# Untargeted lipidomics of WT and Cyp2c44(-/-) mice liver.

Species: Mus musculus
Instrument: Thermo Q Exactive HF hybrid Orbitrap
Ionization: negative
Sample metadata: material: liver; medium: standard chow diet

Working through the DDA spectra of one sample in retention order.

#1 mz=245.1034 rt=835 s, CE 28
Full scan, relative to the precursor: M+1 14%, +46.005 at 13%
- > 15 %: 59.014 [C2H3O2-] / 71.013 [C3H3O2-] / 87.009 [C3H3O3-] / 99.045 [C5H7O2-] / 108.074 / 180.990 / 183.102 [C10H15O3- loss of CH2O3] / 185.082 [C9H13O4- loss of C2H4O2] / 217.251 / 245.103 [C11H17O6- (precursor)]
-> Ion formula C11H17O6-; adduct and structure open.

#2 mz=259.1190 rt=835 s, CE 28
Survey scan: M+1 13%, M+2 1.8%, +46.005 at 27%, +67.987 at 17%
- ≤ 15 %: 63.983 / 73.028 / 83.050 [C5H7O-] / 94.966 / 97.066 [C6H9O-] / 111.081 [C7H11O-] / 143.072 [C7H11O3-] / 214.125
- > 15 %: 57.035 [C3H5O-] / 59.014 [C2H3O2-] / 87.009 [C3H3O3-] / 99.046 [C5H7O2-] / 217.252 / 259.118 [C12H19O6- (precursor)]
-> Ion formula C12H19O6-; adduct and structure open.

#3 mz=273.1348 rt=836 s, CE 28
- ≤ 15 %: 57.035 [C3H5O-] / 58.993 / 64.945 / 73.029 [C3H5O2-] / 83.963 / 89.025 [C3H5O3-] / 97.066 [C6H9O-] / 112.986 / 113.061 [C6H9O2-] / 167.070 / 169.087 [C9H13O3-] / 188.949
- > 15 %: 59.014 [C2H3O2-] / 87.009 [C3H3O3-] / 213.077 [C10H13O5- loss of C3H8O] / 273.134 [C13H21O6- (precursor)]
-> Ion formula C13H21O6-; adduct and structure open.

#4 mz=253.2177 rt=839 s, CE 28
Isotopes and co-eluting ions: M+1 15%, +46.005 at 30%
- ≤ 15 %: 52.067 / 57.035 [C3H5O-] / 59.014 [C2H3O2-] / 112.986 / 200.050 / 209.155 [C13H21O2- loss of C3H8] / 217.262
- > 15 %: 253.217 [C16H29O2- (precursor)]
-> Ion formula C16H29O2-; adduct and structure open.

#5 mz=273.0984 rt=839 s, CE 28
- ≤ 15 %: 73.028 / 215.834
- > 15 %: 57.035 [C3H5O-] / 59.014 [C2H3O2-] / 87.009 [C3H3O3-] / 97.066 [C6H9O-] / 99.045 [C5H7O2-] / 112.986 / 213.077 [C10H13O5- loss of C2H4O2] / 215.874 / 215.895 / 273.098 [C12H17O7- (precursor)]
-> Ion formula C12H17O7-; adduct and structure open.

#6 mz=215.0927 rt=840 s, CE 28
- ≤ 15 %: 57.035 [C3H5O-] / 71.013 [C3H3O2-] / 73.029 [C3H5O2-] / 87.009 [C3H3O3-] / 95.050 [C6H7O-] / 97.066 [C6H9O-] / 109.065 / 110.961 / 113.061 [C6H9O2-] / 163.154
- > 15 %: 59.014 [C2H3O2-] / 106.981 / 125.098 [C8H13O- loss of C2H2O4] / 153.093 [C9H13O2- loss of CH2O3] / 153.129 / 171.103 [C9H15O3- loss of CO2] / 197.118 / 215.093 [C10H15O5- (precursor)]
-> Ion formula C10H15O5-; adduct and structure open.

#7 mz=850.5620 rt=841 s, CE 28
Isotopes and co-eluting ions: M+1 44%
- ≤ 15 %: 139.013 / 270.139 [C14H23O3P-•] / 300.135 / 850.554 [C47H81NO10P- (precursor)]
- > 15 %: 255.233 [C16H31O2-] / 327.232 / 790.539 [C45H77NO8P- loss of C2H4O2]
-> Level 3: PC 16:0_22:6 | C46H80NO8P | [M+HCOO]-.

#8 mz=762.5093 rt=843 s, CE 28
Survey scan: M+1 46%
- ≤ 15 %: 120.037 / 214.939
- > 15 %: 61.988 / 112.986 / 255.234 [C16H31O2-] / 283.244 [C21H31-] / 300.952 / 300.993 / 327.234 [C22H31O2-] / 762.508 [C43H73NO8P- (precursor)]
-> Ion formula C43H73NO8P-; adduct and structure open. Class: Glycerophospholipids.

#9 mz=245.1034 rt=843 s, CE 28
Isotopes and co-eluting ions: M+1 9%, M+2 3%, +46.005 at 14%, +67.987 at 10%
- ≤ 15 %: 79.910 / 112.986 / 115.146
- > 15 %: 57.035 [C3H5O-] / 59.014 [C2H3O2-] / 71.013 [C3H3O2-] / 87.009 [C3H3O3-] / 180.990 / 183.103 [C10H15O3- loss of CH2O3] / 185.082 [C9H13O4- loss of C2H4O2] / 201.114 [C10H17O4- loss of CO2] / 245.102 [C11H17O6- (precursor)]
-> Ion formula C11H17O6-; adduct and structure open.

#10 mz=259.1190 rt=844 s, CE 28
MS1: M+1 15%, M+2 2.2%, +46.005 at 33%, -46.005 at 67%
- ≤ 15 %: 57.035 [C3H5O-] / 62.885 / 73.029 [C3H5O2-] / 99.046 [C5H7O2-] / 111.082 [C7H11O-] / 113.061 [C6H9O2-] / 191.947
- > 15 %: 59.014 [C2H3O2-] / 87.009 [C3H3O3-] / 215.844 / 259.118 [C12H19O6- (precursor)]
-> Ion formula C12H19O6-; adduct and structure open.

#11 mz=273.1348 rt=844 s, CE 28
- ≤ 15 %: 68.995 / 73.029 [C3H5O2-] / 91.926 / 97.066 [C6H9O-] / 125.097 [C8H13O-] / 139.076 [C8H11O2-] / 169.087 [C9H13O3-]
- > 15 %: 57.035 [C3H5O-] / 59.014 [C2H3O2-] / 87.009 [C3H3O3-] / 113.061 [C6H9O2-] / 213.078 [C10H13O5- loss of C3H8O] / 217.257 / 273.134 [C13H21O6- (precursor)]
-> Ion formula C13H21O6-; adduct and structure open.

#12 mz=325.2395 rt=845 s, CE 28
- ≤ 15 %: 86.942 / 87.009 [C3H3O3-] / 92.940 / 104.137 / 120.970 / 132.979 / 139.076 [C8H11O2-] / 168.990 / 184.830 / 232.092 / 246.804
- > 15 %: 279.233 [C18H31O2- loss of CH2O2] / 325.239 [C19H33O4- (precursor)]
-> Ion formula C19H33O4-; adduct and structure open.

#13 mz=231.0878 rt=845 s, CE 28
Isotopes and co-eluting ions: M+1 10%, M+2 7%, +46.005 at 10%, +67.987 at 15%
- ≤ 15 %: 57.035 [C3H5O-] / 73.029 [C3H5O2-] / 97.029 [C5H5O2-] / 115.143 / 125.098 [C8H13O-] / 157.932 / 174.980 / 217.249
- > 15 %: 59.014 [C2H3O2-] / 87.009 [C3H3O3-] / 143.072 [C7H11O3- loss of C3H4O3] / 184.950 / 213.077 [C10H13O5- loss of H2O] / 231.087 [C10H15O6- (precursor)]
-> Ion formula C10H15O6-; adduct and structure open.

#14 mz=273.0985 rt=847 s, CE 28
- ≤ 15 %: 63.928 / 64.995 / 73.029 [C3H5O2-] / 223.813
- > 15 %: 57.035 [C3H5O-] / 59.014 [C2H3O2-] / 87.009 [C3H3O3-] / 99.046 [C5H7O2-] / 112.986 / 113.061 [C6H9O2-] / 169.088 / 213.077 [C10H13O5- loss of C2H4O2] / 273.098 [C12H17O7- (precursor)]
-> Ion formula C12H17O7-; adduct and structure open.

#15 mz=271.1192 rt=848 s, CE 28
- ≤ 15 %: 227.128 / 253.180
- > 15 %: 57.035 [C3H5O-] / 59.014 [C2H3O2-] / 87.009 [C3H3O3-] / 213.149 / 217.252 / 225.221 / 271.119 [C13H19O6- (precursor)]
-> Ion formula C13H19O6-; adduct and structure open.

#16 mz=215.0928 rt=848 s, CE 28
- ≤ 15 %: 71.013 [C3H3O2-] / 73.029 [C3H5O2-] / 80.965 / 87.009 [C3H3O3-] / 97.066 [C6H9O-] / 111.046 [C6H7O2-] / 125.097 [C8H13O- loss of C2H2O4] / 126.989 / 144.009
- > 15 %: 57.035 [C3H5O-] / 59.014 [C2H3O2-] / 106.981 / 153.092 [C9H13O2- loss of CH2O3] / 153.129 / 171.103 [C9H15O3- loss of CO2] / 197.118 / 215.093 [C10H15O5- (precursor)]
-> Ion formula C10H15O5-; adduct and structure open.

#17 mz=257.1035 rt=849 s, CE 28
- > 15 %: 57.035 [C3H5O-] / 59.014 [C2H3O2-] / 73.029 [C3H5O2-] / 87.009 [C3H3O3-] / 97.066 [C6H9O-] / 99.046 [C5H7O2-] / 111.045 [C6H7O2-] / 137.060 [C8H9O2-] / 140.155 / 153.092 [C9H13O2-] / 155.072 [C8H11O3-] / 177.092 [C11H13O2- loss of CH4O4] / 195.175 / 197.083 [C10H13O4- loss of C2H4O2] / 210.950 / 217.253 / 239.092 / 239.166 / 257.103 [C12H17O6- (precursor)]
-> Ion formula C12H17O6-; adduct and structure open.

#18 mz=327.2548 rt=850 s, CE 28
- ≤ 15 %: 84.929 / 97.066 [C6H9O-] / 112.987 / 120.907 / 124.006 / 168.990 / 214.253 / 225.968 / 300.975
- > 15 %: 59.014 [C2H3O2-] / 214.231 / 229.196 [C17H25- loss of C2H10O4] / 281.249 [C18H33O2- loss of CH2O2] / 283.244
-> Ion formula C19H35O4-; adduct and structure open.
